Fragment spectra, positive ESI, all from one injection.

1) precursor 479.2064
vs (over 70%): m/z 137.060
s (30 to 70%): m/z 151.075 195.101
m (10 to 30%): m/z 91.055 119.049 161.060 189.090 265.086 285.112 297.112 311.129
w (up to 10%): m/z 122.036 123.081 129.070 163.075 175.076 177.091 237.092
The ion is C28H31O7+. Collision energy 27.5.
Peak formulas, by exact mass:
  311.129 C19H19O4+
  297.112 C18H17O4+
  285.112 C17H17O4+
  265.086 C17H13O3+
  237.092 C16H13O2+
  195.101 C11H15O3+
  189.090 C12H13O2+
  177.091 C11H13O2+
  175.076 C11H11O2+
  163.075 C10H11O2+
  161.060 C10H9O2+
  151.075 C9H11O2+
  137.060 C8H9O2+
  129.070 C10H9+
  123.081 C8H11O+
  119.049 C8H7O+
  91.055 C7H7+

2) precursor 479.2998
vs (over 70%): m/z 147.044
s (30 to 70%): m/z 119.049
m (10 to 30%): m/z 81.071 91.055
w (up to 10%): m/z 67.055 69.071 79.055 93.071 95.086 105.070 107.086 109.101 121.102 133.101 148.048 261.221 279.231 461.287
Likely formula C27H42O7 ([M+H]+, ion C27H43O7+). Collision energy 27.5.
Peak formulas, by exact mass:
  147.044 C9H7O2+
  119.049 C8H7O+
  95.086 C7H11+
  93.071 C7H9+
  91.055 C7H7+
  81.071 C6H9+
  67.055 C5H7+

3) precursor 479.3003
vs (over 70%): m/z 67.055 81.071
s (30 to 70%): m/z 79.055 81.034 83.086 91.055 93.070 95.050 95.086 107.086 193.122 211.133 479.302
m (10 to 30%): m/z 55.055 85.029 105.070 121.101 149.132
The ion is C27H43O7+. Collision energy 27.5.
Peak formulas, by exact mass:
  479.302 C27H43O7+ (precursor)
  211.133 C12H19O3+
  193.122 C12H17O2+
  149.132 C11H17+
  121.101 C9H13+
  107.086 C8H11+
  105.070 C8H9+
  95.086 C7H11+
  95.050 C6H7O+
  93.070 C7H9+
  91.055 C7H7+
  85.029 C4H5O2+
  83.086 C6H11+
  81.071 C6H9+
  81.034 C5H5O+
  79.055 C6H7+
  67.055 C5H7+
  55.055 C4H7+

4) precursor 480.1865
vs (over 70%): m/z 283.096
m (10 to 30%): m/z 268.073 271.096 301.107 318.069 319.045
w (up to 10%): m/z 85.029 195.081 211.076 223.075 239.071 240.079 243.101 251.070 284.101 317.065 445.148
Likely formula C23H26O10 ([M+NH4]+, ion C23H30NO10+). Collision energy 27.5.
Peak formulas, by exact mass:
  445.148 C23H25O9+ (loss of H2O + NH3)
  319.045 C15H11O8+
  301.107 C17H17O5+
  283.096 C17H15O4+
  271.096 C16H15O4+
  268.073 C16H12O4+•
  243.101 C15H15O3+
  239.071 C15H11O3+

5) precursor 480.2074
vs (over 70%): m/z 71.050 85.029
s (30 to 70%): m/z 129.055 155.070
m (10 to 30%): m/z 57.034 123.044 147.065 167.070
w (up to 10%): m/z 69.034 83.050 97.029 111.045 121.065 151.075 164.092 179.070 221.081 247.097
Likely formula C20H30O12 ([M+NH4]+, ion C20H34NO12+). Class: Organooxygen compounds. Collision energy 27.5.
Ranked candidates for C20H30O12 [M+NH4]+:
  0.11 COc1ccc(OC2OC(COC3OC(C)C(O)C(O)C3O)C(O)C(O)C2O)cc1OC
  0.07 COc1ccc(OC2OC(CO)C(O)C(O)C2OC2OC(C)C(O)C(O)C2O)cc1OC (in silico)
  0.03 COc1ccc(OC2OC(COC3OC(C)C(O)C(O)C3O)C(O)C(O)C2O)c(OC)c1 (in silico)
  0.79 something else
Peak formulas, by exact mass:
  247.097 C14H15O4+
  221.081 C12H13O4+
  179.070 C10H11O3+
  167.070 C9H11O3+
  164.092 C6H14NO4+
  155.070 C8H11O3+
  151.075 C9H11O2+
  147.065 C6H11O4+
  129.055 C6H9O3+
  123.044 C7H7O2+
  121.065 C8H9O+
  111.045 C6H7O2+
  97.029 C5H5O2+
  85.029 C4H5O2+
  83.050 C5H7O+
  71.050 C4H7O+
  69.034 C4H5O+
  57.034 C3H5O+

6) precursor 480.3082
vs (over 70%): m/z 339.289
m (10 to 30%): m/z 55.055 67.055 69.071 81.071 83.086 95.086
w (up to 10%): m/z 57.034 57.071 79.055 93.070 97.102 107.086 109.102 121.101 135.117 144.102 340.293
LPE 18:1, C23H46NO7P, [M+H]+; lysophosphatidylethanolamine by its class-specific fragments. Collision energy 27.5.
Peak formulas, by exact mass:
  339.289 C21H39O3+
  135.117 C10H15+
  121.101 C9H13+
  109.102 C8H13+
  107.086 C8H11+
  97.102 C7H13+
  95.086 C7H11+
  93.070 C7H9+
  83.086 C6H11+
  81.071 C6H9+
  79.055 C6H7+
  69.071 C5H9+
  67.055 C5H7+
  57.071 C4H9+
  57.034 C3H5O+
  55.055 C4H7+

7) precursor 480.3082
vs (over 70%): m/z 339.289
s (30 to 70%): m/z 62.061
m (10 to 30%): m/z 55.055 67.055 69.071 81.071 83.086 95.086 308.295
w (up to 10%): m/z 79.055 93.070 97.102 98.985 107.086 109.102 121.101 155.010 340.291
[M+H]+ of LPE 18:1, C23H46NO7P (rule-based lipid annotation). The chain is known only by its carbons and double bonds. Collision energy 27.5.
Peak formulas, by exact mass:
  339.289 C21H39O3+
  308.295 C20H38NO+
  155.010 C3H8O5P+
  121.101 C9H13+
  109.102 C8H13+
  107.086 C8H11+
  98.985 H4O4P+
  97.102 C7H13+
  95.086 C7H11+
  93.070 C7H9+
  83.086 C6H11+
  81.071 C6H9+
  79.055 C6H7+
  69.071 C5H9+
  67.055 C5H7+
  62.061 C2H8NO+
  55.055 C4H7+

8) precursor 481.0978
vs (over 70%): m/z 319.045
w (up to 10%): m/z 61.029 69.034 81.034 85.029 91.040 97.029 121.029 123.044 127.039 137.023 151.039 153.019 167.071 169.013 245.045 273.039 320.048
Formula C21H20O13, ion [M+H]+. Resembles Myricetin-3-O-galactoside (O=c1c(OC2OC(CO)C(O)C(O)C2O)c(-c2cc(O)c(O)c(O)c2)oc2cc(O)cc(O)c12) but not peak for peak; possibly an isomer. Could also be Gossypin (O=c1c(O)c(-c2ccc(O)c(O)c2)oc2c(OC3OC(CO)C(O)C(O)C3O)c(O)cc(O)c12). Collision energy 27.5.
Peak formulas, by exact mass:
  319.045 C15H11O8+
  273.039 C14H9O6+
  245.045 C13H9O5+
  153.019 C7H5O4+
  137.023 C7H5O3+
  127.039 C6H7O3+
  97.029 C5H5O2+
  91.040 C3H7O3+
  85.029 C4H5O2+
  81.034 C5H5O+
  69.034 C4H5O+
  61.029 C2H5O2+

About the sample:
Organism listed for the study: Callistemon rigidus
Instrument: Q Exactive
Data set: Reference metabolome of Callistemon rigidus, several tissues, redundant spectra removed
